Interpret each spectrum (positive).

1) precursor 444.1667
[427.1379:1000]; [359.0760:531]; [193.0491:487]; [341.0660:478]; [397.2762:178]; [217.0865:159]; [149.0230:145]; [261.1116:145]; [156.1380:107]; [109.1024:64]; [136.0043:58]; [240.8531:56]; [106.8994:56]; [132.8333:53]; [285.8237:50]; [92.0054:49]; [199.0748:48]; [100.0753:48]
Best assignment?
Likely formula C23H22O8 ([M+NH4]+, ion C23H26NO8+). Estimated probability 0.97. Observed at 11.1 min.
Peak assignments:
- 109.1024 = C8H13+
- 149.0230 = C8H5O3+
- 156.1380 = C9H18NO+
- 193.0491 = C10H9O4+
- 199.0748 = C13H11O2+
- 217.0865 = C13H13O3+
- 261.1116 = C15H17O4+
- 341.0660 = C18H13O7+
- 359.0760 = C18H15O8+ (C5H11N lost)
- 427.1379 = C23H23O8+ (NH3 lost)
Structure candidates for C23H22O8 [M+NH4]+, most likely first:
- O=C1OCCCCCOC(=O)c2ccc(cc2)C(=O)OCCOC(=O)c2ccc1cc2 (in silico) 0.10
- CC1(C)COC(=O)c2ccc(cc2)C(=O)OCCOC(=O)c2ccc(cc2)C(=O)OC1 (in silico) 0.07
- other 0.83

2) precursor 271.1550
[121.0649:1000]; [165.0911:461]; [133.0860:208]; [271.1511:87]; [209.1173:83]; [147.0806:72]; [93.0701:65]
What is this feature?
Likely formula C14H22O5 ([M+H]+, ion C14H23O5+). Class: Phenol ethers. Estimated probability 0.99. Observed at 14.8 min.
Peak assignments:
- 93.0701 = C7H9+
- 121.0649 = C8H9O+
- 133.0860 = C6H13O3+
- 147.0806 = C10H11O+
- 165.0911 = C10H13O2+
- 209.1173 = C12H17O3+ (C2H6O2 lost)
- 271.1511 = C14H23O5+ (precursor)
Structure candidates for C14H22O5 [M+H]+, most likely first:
- 2-[2-[2-(2-phenoxyethoxy)ethoxy]ethoxy]ethanol, OCCOCCOCCOCCOc1ccccc1 0.51
- other 0.49

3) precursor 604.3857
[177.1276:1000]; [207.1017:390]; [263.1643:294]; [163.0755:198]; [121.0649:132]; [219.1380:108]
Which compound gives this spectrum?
[M+NH4]+ of C34H50O8: Cc1cc(CCC(=O)OCCOCCOCCOC(=O)CCc2cc(C)c(O)c(C(C)(C)C)c2)cc(C(C)(C)C)c1O, or an isomer much like it. Class: Benzene and substituted derivatives. Estimated probability 0.92. Observed at 15.4 min.
Peak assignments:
- 121.0649 = C8H9O+
- 163.0755 = C10H11O2+
- 177.1276 = C12H17O+
- 207.1017 = C12H15O3+
- 219.1380 = C14H19O2+
- 263.1643 = C16H23O3+
Structure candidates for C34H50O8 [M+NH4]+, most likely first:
- Cc1cc(CCC(=O)OCCOCCOCCOC(=O)CCc2cc(C)c(O)c(C(C)(C)C)c2)cc(C(C)(C)C)c1O 0.47
- other 0.53

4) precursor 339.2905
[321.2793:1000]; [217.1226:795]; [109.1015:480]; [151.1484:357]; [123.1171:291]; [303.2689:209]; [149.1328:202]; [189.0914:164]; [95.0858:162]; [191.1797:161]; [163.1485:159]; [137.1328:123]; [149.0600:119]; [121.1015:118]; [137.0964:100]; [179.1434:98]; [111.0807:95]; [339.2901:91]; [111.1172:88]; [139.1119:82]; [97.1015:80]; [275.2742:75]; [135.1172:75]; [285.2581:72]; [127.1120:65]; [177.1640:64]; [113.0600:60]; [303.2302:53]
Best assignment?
The ion is C21H39O3+. Estimated probability 0.99. Observed at 15.4 min.
Peak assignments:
- 95.0858 = C7H11+
- 97.1015 = C7H13+
- 109.1015 = C8H13+
- 111.0807 = C7H11O+
- 111.1172 = C8H15+
- 113.0600 = C6H9O2+
- 121.1015 = C9H13+
- 123.1171 = C9H15+
- 127.1120 = C8H15O+
- 135.1172 = C10H15+
- 137.0964 = C9H13O+
- 137.1328 = C10H17+
- 139.1119 = C9H15O+
- 149.1328 = C11H17+
- 151.1484 = C11H19+
- 163.1485 = C12H19+
- 177.1640 = C13H21+
- 179.1434 = C12H19O+
- 191.1797 = C14H23+
- 275.2742 = C20H35+ (CH2O2 + H2O lost)
- 285.2581 = C21H33+ (3 H2O lost)
- 303.2689 = C21H35O+ (2 H2O lost)
- 321.2793 = C21H37O2+ (H2O lost)
- 339.2901 = C21H39O3+ (precursor)

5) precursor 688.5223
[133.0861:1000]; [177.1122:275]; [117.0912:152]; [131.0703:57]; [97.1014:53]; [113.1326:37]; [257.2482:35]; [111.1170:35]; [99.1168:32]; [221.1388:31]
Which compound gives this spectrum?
Likely formula C34H70O12 ([M+NH4]+, ion C34H74NO12+). Class: Organooxygen compounds. Estimated probability 0.99. Observed at 17.4 min.
Peak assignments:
- 97.1014 = C7H13+
- 117.0912 = C6H13O2+
- 131.0703 = C6H11O3+
- 133.0861 = C6H13O3+
- 177.1122 = C8H17O4+
Structure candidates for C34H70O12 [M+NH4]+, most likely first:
- CCCCCCCCCCCCOCCOCCOCCOCCOCCOCCOCCOCCOCCOCCOCCO 0.51
- other 0.49

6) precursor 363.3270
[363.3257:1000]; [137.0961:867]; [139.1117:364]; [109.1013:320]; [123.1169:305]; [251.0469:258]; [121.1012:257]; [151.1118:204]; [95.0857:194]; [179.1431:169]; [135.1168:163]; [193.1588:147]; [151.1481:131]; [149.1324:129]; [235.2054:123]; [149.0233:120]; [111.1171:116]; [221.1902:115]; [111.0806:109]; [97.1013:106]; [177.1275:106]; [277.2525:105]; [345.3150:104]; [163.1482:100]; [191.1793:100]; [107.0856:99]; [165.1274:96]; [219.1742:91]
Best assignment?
Tentative composition C24H43O2+. Estimated probability 0.81. Observed at 20.7 min.
Peak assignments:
- 95.0857 = C7H11+
- 97.1013 = C7H13+
- 107.0856 = C8H11+
- 109.1013 = C8H13+
- 111.0806 = C7H11O+
- 111.1171 = C8H15+
- 121.1012 = C9H13+
- 123.1169 = C9H15+
- 135.1168 = C10H15+
- 137.0961 = C9H13O+
- 139.1117 = C9H15O+
- 149.1324 = C11H17+
- 151.1118 = C10H15O+
- 151.1481 = C11H19+
- 163.1482 = C12H19+
- 165.1274 = C11H17O+
- 177.1275 = C12H17O+
- 179.1431 = C12H19O+
- 191.1793 = C14H23+
- 193.1588 = C13H21O+
- 219.1742 = C15H23O+
- 221.1902 = C15H25O+
- 235.2054 = C16H27O+
- 277.2525 = C19H33O+ (C5H10O lost)
- 345.3150 = C24H41O+ (H2O lost)
- 363.3257 = C24H43O2+ (precursor)

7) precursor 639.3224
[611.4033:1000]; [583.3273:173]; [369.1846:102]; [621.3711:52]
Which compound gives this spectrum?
Unassigned. Observed at 20.8 min.

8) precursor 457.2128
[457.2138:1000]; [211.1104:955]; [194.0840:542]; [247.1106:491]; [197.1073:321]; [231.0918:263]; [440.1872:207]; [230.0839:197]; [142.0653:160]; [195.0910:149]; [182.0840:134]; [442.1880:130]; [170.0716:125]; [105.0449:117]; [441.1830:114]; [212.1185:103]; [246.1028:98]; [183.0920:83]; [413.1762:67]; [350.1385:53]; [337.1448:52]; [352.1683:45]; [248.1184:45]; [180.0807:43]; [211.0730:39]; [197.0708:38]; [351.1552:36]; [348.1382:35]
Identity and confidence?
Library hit: Sudan Black B; C29H24N6; [M+H]+; CC1(C)Nc2cccc3c(N=Nc4ccc(N=Nc5ccccc5)c5ccccc45)ccc(c23)N1. Observed at 23.2 min.
Peak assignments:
- 105.0449 = C6H5N2+ (piece *N=Nc1ccccc1)
- 142.0653 = C10H8N+
- 170.0716 = C10H8N3+
- 180.0807 = C13H10N+
- 182.0840 = C12H10N2+•
- 183.0920 = C12H11N2+
- 194.0840 = C13H10N2+•
- 195.0910 = C13H11N2+
- 197.1073 = C13H13N2+ (piece *c1ccc2c3c(cccc13)NC(C)(C)N2)
- 211.1104 = C13H13N3+•
- 212.1185 = C13H14N3+
- 230.0839 = C16H10N2+•
- 231.0918 = C16H11N2+ (piece *c1ccc(N=Nc2ccccc2)c2ccccc12)
- 246.1028 = C16H12N3+
- 247.1106 = C16H13N3+•
- 248.1184 = C16H14N3+
- 337.1448 = C22H17N4+
- 350.1385 = C22H16N5+
- 413.1762 = C28H21N4+ (CH4N2 lost)
- 440.1872 = C29H22N5+ (NH3 lost)
- 442.1880 = C28H22N6+•
- 457.2138 = C29H25N6+ (precursor)

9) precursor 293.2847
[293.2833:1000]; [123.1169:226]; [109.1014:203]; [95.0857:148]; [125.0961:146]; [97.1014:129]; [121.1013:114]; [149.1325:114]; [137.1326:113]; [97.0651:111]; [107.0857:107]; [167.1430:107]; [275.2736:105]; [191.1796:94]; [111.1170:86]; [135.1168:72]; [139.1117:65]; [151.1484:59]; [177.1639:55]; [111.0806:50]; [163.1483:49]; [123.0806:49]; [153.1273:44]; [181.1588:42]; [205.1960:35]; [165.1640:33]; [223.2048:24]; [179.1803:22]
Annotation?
The ion is C20H37O+. Estimated probability 1.00. Observed at 27.8 min.
Peak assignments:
- 95.0857 = C7H11+
- 97.0651 = C6H9O+
- 97.1014 = C7H13+
- 107.0857 = C8H11+
- 109.1014 = C8H13+
- 111.0806 = C7H11O+
- 111.1170 = C8H15+
- 121.1013 = C9H13+
- 123.0806 = C8H11O+
- 123.1169 = C9H15+
- 125.0961 = C8H13O+
- 135.1168 = C10H15+
- 137.1326 = C10H17+
- 139.1117 = C9H15O+
- 149.1325 = C11H17+
- 151.1484 = C11H19+
- 153.1273 = C10H17O+
- 163.1483 = C12H19+
- 165.1640 = C12H21+
- 167.1430 = C11H19O+
- 177.1639 = C13H21+
- 179.1803 = C13H23+
- 181.1588 = C12H21O+
- 191.1796 = C14H23+
- 205.1960 = C15H25+ (C5H12O lost)
- 223.2048 = C15H27O+ (C5H10 lost)
- 275.2736 = C20H35+ (H2O lost)
- 293.2833 = C20H37O+ (precursor)

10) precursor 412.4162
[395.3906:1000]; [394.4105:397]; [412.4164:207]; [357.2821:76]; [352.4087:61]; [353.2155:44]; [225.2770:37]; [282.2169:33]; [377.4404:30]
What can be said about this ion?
The ion is C26H54NO2+. Estimated probability 0.96. Observed at 29.7 min.
Peak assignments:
- 395.3906 = C26H51O2+ (NH3 lost)
- 412.4164 = C26H54NO2+ (precursor)

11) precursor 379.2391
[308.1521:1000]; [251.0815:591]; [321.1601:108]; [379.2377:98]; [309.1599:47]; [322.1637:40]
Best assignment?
Likely formula C24H30N2O2 ([M+H]+, ion C24H31N2O2+). Class: Anthracenes. Estimated probability 1.00. Observed at 29.8 min.
Peak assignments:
- 251.0815 = C15H11N2O2+
- 308.1521 = C19H20N2O2+•
- 309.1599 = C19H21N2O2+ (C5H10 lost)
- 321.1601 = C20H21N2O2+ (C4H10 lost)
- 379.2377 = C24H31N2O2+ (precursor)
Structure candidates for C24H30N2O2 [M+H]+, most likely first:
- 1,4-bis(pentylamino)anthracene-9,10-dione, CCCCCNc1ccc(NCCCCC)c2c1C(=O)c1ccccc1C2=O 0.48
- 1,4-bis(3-methylbutylamino)anthracene-9,10-dione, CC(C)CCNc1ccc(NCCC(C)C)c2c1C(=O)c1ccccc1C2=O 0.05
- 1,4-bis(2-methylbutylamino)anthracene-9,10-dione, CCC(C)CNc1ccc(NCC(C)CC)c2c1C(=O)c1ccccc1C2=O 0.04
- 1,5-bis(pentylamino)anthracene-9,10-dione, CCCCCNc1cccc2c1C(=O)c1cccc(NCCCCC)c1C2=O 0.03
- other 0.40

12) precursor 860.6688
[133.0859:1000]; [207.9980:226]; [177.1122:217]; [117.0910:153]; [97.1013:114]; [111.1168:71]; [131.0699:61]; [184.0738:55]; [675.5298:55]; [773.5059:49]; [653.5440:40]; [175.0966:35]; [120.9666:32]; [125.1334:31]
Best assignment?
Likely formula C44H90O14 ([M+NH4]+, ion C44H94NO14+). Class: Organooxygen compounds. Estimated probability 0.90. Observed at 31.1 min.
Peak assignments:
- 97.1013 = C7H13+
- 111.1168 = C8H15+
- 117.0910 = C6H13O2+
- 131.0699 = C6H11O3+
- 133.0859 = C6H13O3+
- 177.1122 = C8H17O4+
Structure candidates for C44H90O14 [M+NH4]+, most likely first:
- CCCCCCCCCCCCCCCCCCOCCOCCOCCOCCOCCOCCOCCOCCOCCOCCOCCOCCOCCO 0.52
- other 0.48

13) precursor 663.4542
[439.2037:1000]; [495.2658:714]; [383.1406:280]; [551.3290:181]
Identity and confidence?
The ion is C42H64O4P+. Class: Organic phosphoric acids and derivatives. Estimated probability 1.00. Observed at 34.8 min.
Peak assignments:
- 383.1406 = C22H24O4P+
- 439.2037 = C26H32O4P+
- 495.2658 = C30H40O4P+
- 551.3290 = C34H48O4P+

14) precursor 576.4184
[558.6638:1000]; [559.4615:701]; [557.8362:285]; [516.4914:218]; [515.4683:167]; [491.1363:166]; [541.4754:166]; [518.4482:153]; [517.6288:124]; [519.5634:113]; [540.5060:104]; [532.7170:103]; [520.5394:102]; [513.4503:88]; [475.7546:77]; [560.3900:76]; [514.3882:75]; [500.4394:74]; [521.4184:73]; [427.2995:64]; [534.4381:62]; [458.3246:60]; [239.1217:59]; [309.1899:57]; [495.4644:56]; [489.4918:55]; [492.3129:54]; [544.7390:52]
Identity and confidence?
No confident match or formula. Observed at 37.8 min.

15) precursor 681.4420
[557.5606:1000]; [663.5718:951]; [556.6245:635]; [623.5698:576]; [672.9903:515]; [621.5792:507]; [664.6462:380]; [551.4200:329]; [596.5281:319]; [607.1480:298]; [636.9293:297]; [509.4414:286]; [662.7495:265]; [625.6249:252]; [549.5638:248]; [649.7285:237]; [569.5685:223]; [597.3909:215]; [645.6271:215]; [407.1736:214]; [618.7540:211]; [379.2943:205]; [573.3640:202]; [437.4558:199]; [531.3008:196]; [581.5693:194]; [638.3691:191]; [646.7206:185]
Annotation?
No confident match or formula. Observed at 43.3 min.

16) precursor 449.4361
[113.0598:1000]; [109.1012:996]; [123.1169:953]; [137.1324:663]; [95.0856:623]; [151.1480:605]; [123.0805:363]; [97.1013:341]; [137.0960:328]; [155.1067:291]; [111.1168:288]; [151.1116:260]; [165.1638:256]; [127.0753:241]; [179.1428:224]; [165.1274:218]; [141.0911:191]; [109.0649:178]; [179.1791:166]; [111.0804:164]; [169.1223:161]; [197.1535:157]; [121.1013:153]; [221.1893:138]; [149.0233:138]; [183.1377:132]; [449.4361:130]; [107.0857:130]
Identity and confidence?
Precursor ion composition C30H57O2+; no structure assigned. Observed at 53.5 min.
Peak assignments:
- 95.0856 = C7H11+
- 97.1013 = C7H13+
- 107.0857 = C8H11+
- 109.0649 = C7H9O+
- 109.1012 = C8H13+
- 111.0804 = C7H11O+
- 111.1168 = C8H15+
- 113.0598 = C6H9O2+
- 121.1013 = C9H13+
- 123.0805 = C8H11O+
- 123.1169 = C9H15+
- 127.0753 = C7H11O2+
- 137.0960 = C9H13O+
- 137.1324 = C10H17+
- 141.0911 = C8H13O2+
- 151.1116 = C10H15O+
- 151.1480 = C11H19+
- 155.1067 = C9H15O2+
- 165.1274 = C11H17O+
- 165.1638 = C12H21+
- 169.1223 = C10H17O2+
- 179.1428 = C12H19O+
- 179.1791 = C13H23+
- 183.1377 = C11H19O2+
- 197.1535 = C12H21O2+
- 221.1893 = C15H25O+
- 449.4361 = C30H57O2+ (precursor)

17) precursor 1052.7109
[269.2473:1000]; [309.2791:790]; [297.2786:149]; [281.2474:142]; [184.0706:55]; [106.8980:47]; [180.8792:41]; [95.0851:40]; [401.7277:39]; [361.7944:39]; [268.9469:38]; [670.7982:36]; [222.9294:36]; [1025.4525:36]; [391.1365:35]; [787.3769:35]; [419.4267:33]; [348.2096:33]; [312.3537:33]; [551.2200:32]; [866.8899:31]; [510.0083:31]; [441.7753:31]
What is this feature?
No annotation. Observed at 53.6 min.

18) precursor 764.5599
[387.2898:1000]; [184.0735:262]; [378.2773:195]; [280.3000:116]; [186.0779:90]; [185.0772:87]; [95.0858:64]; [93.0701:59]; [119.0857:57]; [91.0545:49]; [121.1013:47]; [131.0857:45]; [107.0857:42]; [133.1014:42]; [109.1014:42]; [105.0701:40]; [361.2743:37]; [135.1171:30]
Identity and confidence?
The ion is C44H79NO7P+. Class: Glycerophospholipids. Estimated probability 1.00. Observed at 57.3 min.
Peak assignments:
- 91.0545 = C7H7+
- 93.0701 = C7H9+
- 95.0858 = C7H11+
- 105.0701 = C8H9+
- 107.0857 = C8H11+
- 109.1014 = C8H13+
- 119.0857 = C9H11+
- 121.1013 = C9H13+
- 131.0857 = C10H11+
- 133.1014 = C10H13+
- 184.0735 = C5H15NO4P+
- 280.3000 = C19H38N+
- 387.2898 = C25H39O3+

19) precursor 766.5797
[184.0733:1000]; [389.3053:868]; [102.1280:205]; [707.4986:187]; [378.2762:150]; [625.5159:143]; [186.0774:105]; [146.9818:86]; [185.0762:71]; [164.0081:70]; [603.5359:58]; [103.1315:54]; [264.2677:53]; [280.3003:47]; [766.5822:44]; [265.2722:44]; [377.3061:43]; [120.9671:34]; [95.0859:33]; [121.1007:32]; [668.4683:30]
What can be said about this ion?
The ion is C44H81NO7P+. Class: Glycerophospholipids. Estimated probability 0.99. Observed at 58.5 min.
Peak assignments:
- 102.1280 = C6H16N+
- 184.0733 = C5H15NO4P+
- 264.2677 = C18H34N+
- 280.3003 = C19H38N+
- 377.3061 = C24H41O3+
- 378.2762 = C19H41NO4P+
- 389.3053 = C25H41O3+
- 603.5359 = C39H71O4+
- 707.4986 = C41H72O7P+ (C3H9N lost)
- 766.5822 = C44H81NO7P+ (precursor)

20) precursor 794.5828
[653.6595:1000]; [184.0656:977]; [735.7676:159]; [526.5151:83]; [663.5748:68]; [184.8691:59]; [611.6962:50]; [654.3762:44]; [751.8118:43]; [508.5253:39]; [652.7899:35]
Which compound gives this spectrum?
Unknown. Observed at 58.6 min.

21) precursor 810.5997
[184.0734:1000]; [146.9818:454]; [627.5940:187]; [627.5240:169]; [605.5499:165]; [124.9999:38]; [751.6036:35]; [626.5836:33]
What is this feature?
Likely formula C46H84NO8P ([M+H]+, ion C46H85NO8P+). Class: Glycerophospholipids. Estimated probability 0.97. Observed at 60.8 min.
Peak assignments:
- 184.0734 = C5H15NO4P+
- 605.5499 = C39H73O4+
- 627.5940 = C39H79O5+

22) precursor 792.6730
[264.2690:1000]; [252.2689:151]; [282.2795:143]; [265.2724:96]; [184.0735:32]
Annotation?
Likely formula C48H91NO8 ([M+H-H2O]+, ion C48H90NO7+). Class: Sphingolipids. Estimated probability 0.98. Observed at 61.0 min.
Peak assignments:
- 252.2689 = C17H34N+
- 264.2690 = C18H34N+
- 282.2795 = C18H36NO+

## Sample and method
Organism or sample type: Homo sapiens
Mass spectrometer: LTQ Orbitrap Velos
Study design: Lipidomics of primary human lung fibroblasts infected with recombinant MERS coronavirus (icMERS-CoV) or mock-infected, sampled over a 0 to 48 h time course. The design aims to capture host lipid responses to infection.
Treatment: mock infection (control)
Material: primary lung fibroblasts
Time: 0 h
Method: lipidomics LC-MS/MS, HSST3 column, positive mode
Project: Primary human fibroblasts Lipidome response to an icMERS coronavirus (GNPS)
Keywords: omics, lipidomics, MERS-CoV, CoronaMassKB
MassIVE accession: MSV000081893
